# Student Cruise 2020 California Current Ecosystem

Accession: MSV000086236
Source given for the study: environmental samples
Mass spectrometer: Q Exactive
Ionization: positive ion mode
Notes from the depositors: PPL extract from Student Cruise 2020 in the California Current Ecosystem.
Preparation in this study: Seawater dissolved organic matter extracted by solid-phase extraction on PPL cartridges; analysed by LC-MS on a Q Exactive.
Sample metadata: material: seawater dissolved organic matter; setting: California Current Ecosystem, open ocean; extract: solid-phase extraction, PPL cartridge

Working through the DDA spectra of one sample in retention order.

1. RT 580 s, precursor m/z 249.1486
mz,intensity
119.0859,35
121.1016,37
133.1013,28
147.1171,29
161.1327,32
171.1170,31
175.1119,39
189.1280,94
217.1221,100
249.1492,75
Composition C15H21O3+; not identified further.
Fragment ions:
  249.1492 C15H21O3+ precursor
  217.1221 C14H17O2+ loss of CH4O
  189.1280 C13H17O+ loss of C2H4O2
  175.1119 C12H15O+ loss of C3H6O2
  171.1170 C13H15+ loss of C2H6O3
  161.1327 C12H17+ loss of C3H4O3
  147.1171 C11H15+
  133.1013 C10H13+
  121.1016 C9H13+
  119.0859 C9H11+

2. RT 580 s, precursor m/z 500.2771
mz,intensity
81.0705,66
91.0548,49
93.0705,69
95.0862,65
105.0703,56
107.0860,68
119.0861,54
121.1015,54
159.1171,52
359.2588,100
[M+H]+ of LPE 20:5, C25H42NO7P (rule-based lipid annotation).
Fragment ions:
  359.2588 C23H35O3+
  159.1171 C12H15+
  121.1015 C9H13+
  119.0861 C9H11+
  107.0860 C8H11+
  105.0703 C8H9+
  95.0862 C7H11+
  93.0705 C7H9+
  91.0548 C7H7+
  81.0705 C6H9+

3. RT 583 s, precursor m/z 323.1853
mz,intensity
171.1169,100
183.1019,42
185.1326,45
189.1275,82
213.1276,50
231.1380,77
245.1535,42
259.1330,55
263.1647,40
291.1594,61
Composition C18H27O5+; not identified further.
Fragment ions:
  291.1594 C17H23O4+ loss of CH4O
  263.1647 C16H23O3+ loss of C2H4O2
  259.1330 C16H19O3+ loss of C2H8O2
  245.1535 C16H21O2+ loss of C2H6O3
  231.1380 C15H19O2+ loss of C3H8O3
  213.1276 C15H17O+
  189.1275 C13H17O+
  185.1326 C14H17+
  183.1019 C10H15O3+
  171.1169 C13H15+

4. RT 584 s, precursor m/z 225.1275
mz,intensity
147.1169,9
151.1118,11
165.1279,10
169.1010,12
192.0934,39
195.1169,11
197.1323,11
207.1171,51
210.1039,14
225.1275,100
Composition C16H17O+; not identified further.
Fragment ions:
  225.1275 C16H17O+ precursor
  210.1039 C15H14O+•
  207.1171 C16H15+ loss of H2O
  197.1323 C15H17+ loss of CO
  195.1169 C15H15+ loss of CH2O
  192.0934 C15H12+•
  169.1010 C13H13+ loss of C3H4O

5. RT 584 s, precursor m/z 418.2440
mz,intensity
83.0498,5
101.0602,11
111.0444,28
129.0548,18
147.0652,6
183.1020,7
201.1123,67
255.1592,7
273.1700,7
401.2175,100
Composition C20H36NO8+; not identified further.
Fragment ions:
  401.2175 C20H33O8+ loss of NH3
  273.1700 C14H25O5+
  255.1592 C14H23O4+
  201.1123 C10H17O4+
  183.1020 C10H15O3+
  147.0652 C6H11O4+
  129.0548 C6H9O3+
  111.0444 C6H7O2+
  101.0602 C5H9O2+
  83.0498 C5H7O+

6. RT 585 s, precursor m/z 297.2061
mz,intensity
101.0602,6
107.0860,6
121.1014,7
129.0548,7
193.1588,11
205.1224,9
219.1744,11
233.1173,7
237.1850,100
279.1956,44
Composition C17H29O4+; not identified further.
Fragment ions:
  279.1956 C17H27O3+ loss of H2O
  237.1850 C15H25O2+ loss of C2H4O2
  219.1744 C15H23O+ loss of C2H6O3
  193.1588 C13H21O+
  129.0548 C6H9O3+
  121.1014 C9H13+
  107.0860 C8H11+
  101.0602 C5H9O2+

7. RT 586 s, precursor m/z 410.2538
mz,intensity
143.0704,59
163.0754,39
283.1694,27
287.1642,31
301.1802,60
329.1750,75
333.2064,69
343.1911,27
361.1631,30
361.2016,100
C22H36NO6+; most likely C22H32O6 as [M+NH4]+. No structure assigned.
Fragment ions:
  361.2016 C21H29O5+ loss of CH7NO
  343.1911 C21H27O4+ loss of CH9NO2
  333.2064 C20H29O4+ loss of C2H7NO2
  329.1750 C20H25O4+ loss of C2H11NO2
  301.1802 C19H25O3+
  283.1694 C19H23O2+
  163.0754 C10H11O2+
  143.0704 C7H11O3+

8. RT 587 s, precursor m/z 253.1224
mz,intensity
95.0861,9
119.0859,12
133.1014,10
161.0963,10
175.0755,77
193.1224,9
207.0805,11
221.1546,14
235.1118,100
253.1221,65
Composition C17H17O2+; not identified further.
Fragment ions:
  253.1221 C17H17O2+ precursor
  235.1118 C17H15O+ loss of H2O
  207.0805 C15H11O+ loss of C2H6O
  175.0755 C11H11O2+ loss of C6H6
  161.0963 C11H13O+ loss of C6H4O
  133.1014 C10H13+
  119.0859 C9H11+
  95.0861 C7H11+

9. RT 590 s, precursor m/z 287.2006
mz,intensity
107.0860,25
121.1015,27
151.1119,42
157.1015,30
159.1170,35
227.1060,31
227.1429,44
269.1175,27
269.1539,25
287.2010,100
Composition C19H27O2+; not identified further.
Fragment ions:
  287.2010 C19H27O2+ precursor
  227.1429 C16H19O+ loss of C3H8O
  159.1170 C12H15+
  157.1015 C12H13+
  151.1119 C10H15O+
  121.1015 C9H13+
  107.0860 C8H11+

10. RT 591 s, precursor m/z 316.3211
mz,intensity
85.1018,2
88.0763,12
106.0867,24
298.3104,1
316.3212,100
Composition C19H42NO2+; not identified further.
Fragment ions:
  316.3212 C19H42NO2+ precursor
  298.3104 C19H40NO+ loss of H2O
  85.1018 C6H13+

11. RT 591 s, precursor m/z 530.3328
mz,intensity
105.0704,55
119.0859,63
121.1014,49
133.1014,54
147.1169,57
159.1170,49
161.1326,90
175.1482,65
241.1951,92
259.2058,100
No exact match. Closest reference: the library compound, C=C1C(OC2OC(CO)C(O)C(O)C2O)CC2C(C)(C)C(O)CCC2(C)C1CCC(C)=CCO ([M+NH4]+ 502.3374), shifted by +27.9949 (+CO). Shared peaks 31, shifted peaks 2. Ion C27H48NO9+, neutral C27H44O9. The link is tentative.
Fragment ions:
  241.1951 C18H25+
  175.1482 C13H19+
  161.1326 C12H17+
  159.1170 C12H15+
  147.1169 C11H15+
  133.1014 C10H13+
  121.1014 C9H13+
  119.0859 C9H11+
  105.0704 C8H9+

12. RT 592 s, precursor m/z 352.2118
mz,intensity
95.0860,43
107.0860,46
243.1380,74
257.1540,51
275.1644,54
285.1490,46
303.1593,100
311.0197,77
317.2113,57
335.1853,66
C19H30NO5+; most likely C19H26O5 as [M+NH4]+. No structure assigned.
Fragment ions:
  335.1853 C19H27O5+ loss of NH3
  303.1593 C18H23O4+ loss of CH7NO
  285.1490 C18H21O3+ loss of CH9NO2
  275.1644 C17H23O3+ loss of C2H7NO2
  257.1540 C17H21O2+ loss of C2H9NO3
  243.1380 C16H19O2+
  107.0860 C8H11+
  95.0860 C7H11+

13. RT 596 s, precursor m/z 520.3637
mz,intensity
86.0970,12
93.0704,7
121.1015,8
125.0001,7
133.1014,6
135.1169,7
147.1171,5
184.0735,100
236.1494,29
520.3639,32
[M+H]+ of LDGTS 20:5, C30H49NO6 (rule-based lipid annotation).
Fragment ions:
  520.3639 C30H50NO6+ precursor
  236.1494 C10H22NO5+
  147.1171 C11H15+
  135.1169 C10H15+
  133.1014 C10H13+
  121.1015 C9H13+
  93.0704 C7H9+

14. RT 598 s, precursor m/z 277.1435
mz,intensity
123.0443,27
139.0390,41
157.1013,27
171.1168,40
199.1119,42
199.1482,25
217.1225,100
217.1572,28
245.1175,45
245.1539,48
Composition C16H21O4+; not identified further.
Fragment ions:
  245.1175 C15H17O3+ loss of CH4O
  217.1225 C14H17O2+ loss of C2H4O2
  199.1482 C15H19+ loss of CH2O4
  199.1119 C14H15O+ loss of C2H6O3
  171.1168 C13H15+
  157.1013 C12H13+
  139.0390 C7H7O3+
  123.0443 C7H7O2+

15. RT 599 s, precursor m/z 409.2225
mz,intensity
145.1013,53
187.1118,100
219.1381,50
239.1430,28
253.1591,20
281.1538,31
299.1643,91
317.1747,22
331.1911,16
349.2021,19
C22H33O7+; most likely C22H32O7 as [M+H]+. No structure assigned.
Fragment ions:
  349.2021 C20H29O5+ loss of C2H4O2
  331.1911 C20H27O4+ loss of C2H6O3
  317.1747 C19H25O4+ loss of C3H8O3
  299.1643 C19H23O3+
  281.1538 C19H21O2+
  219.1381 C14H19O2+
  187.1118 C13H15O+

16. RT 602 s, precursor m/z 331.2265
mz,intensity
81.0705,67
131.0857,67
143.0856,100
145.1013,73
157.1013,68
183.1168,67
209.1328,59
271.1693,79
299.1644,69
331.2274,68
Composition C21H31O3+; not identified further.
Fragment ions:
  331.2274 C21H31O3+ precursor
  271.1693 C18H23O2+ loss of C3H8O
  183.1168 C14H15+
  157.1013 C12H13+
  143.0856 C11H11+
  131.0857 C10H11+
  81.0705 C6H9+

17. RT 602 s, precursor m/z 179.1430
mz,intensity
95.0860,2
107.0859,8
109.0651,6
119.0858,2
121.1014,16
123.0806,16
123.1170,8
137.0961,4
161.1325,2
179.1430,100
C12H19O+; most likely C12H18O as [M+H]+. No structure assigned.
Fragment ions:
  179.1430 C12H19O+ precursor
  161.1325 C12H17+ loss of H2O
  137.0961 C9H13O+ loss of C3H6
  123.1170 C9H15+ loss of C3H4O
  123.0806 C8H11O+ loss of C4H8
  121.1014 C9H13+ loss of C3H6O
  119.0858 C9H11+ loss of C3H8O
  109.0651 C7H9O+ loss of C5H10
  107.0859 C8H11+ loss of C4H8O
  95.0860 C7H11+ loss of C5H8O

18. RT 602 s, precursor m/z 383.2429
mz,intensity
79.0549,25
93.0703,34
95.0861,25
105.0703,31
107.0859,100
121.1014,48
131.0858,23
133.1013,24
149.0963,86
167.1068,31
Composition C21H35O6+; not identified further.
Fragment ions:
  167.1068 C10H15O2+
  149.0963 C10H13O+
  133.1013 C10H13+
  131.0858 C10H11+
  121.1014 C9H13+
  107.0859 C8H11+
  105.0703 C8H9+
  95.0861 C7H11+
  93.0703 C7H9+
  79.0549 C6H7+

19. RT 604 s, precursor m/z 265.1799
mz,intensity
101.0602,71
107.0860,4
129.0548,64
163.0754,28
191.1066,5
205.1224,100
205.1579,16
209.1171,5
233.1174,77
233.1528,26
Composition C16H25O3+; not identified further.
Fragment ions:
  209.1171 C12H17O3+ loss of C4H8
  205.1224 C13H17O2+ loss of C3H8O
  191.1066 C12H15O2+ loss of C4H10O
  163.0754 C10H11O2+
  129.0548 C6H9O3+
  107.0860 C8H11+
  101.0602 C5H9O2+

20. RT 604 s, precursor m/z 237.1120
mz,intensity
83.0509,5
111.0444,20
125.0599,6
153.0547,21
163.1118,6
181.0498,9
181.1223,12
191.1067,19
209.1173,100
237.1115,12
Composition C13H17O4+; not identified further.
Fragment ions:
  237.1115 C13H17O4+ precursor
  209.1173 C12H17O3+ loss of CO
  191.1067 C12H15O2+ loss of CH2O2
  181.1223 C11H17O2+ loss of C2O2
  181.0498 C9H9O4+ loss of C4H8
  163.1118 C11H15O+ loss of C2H2O3
  153.0547 C8H9O3+ loss of C5H8O
  125.0599 C7H9O2+
  111.0444 C6H7O2+
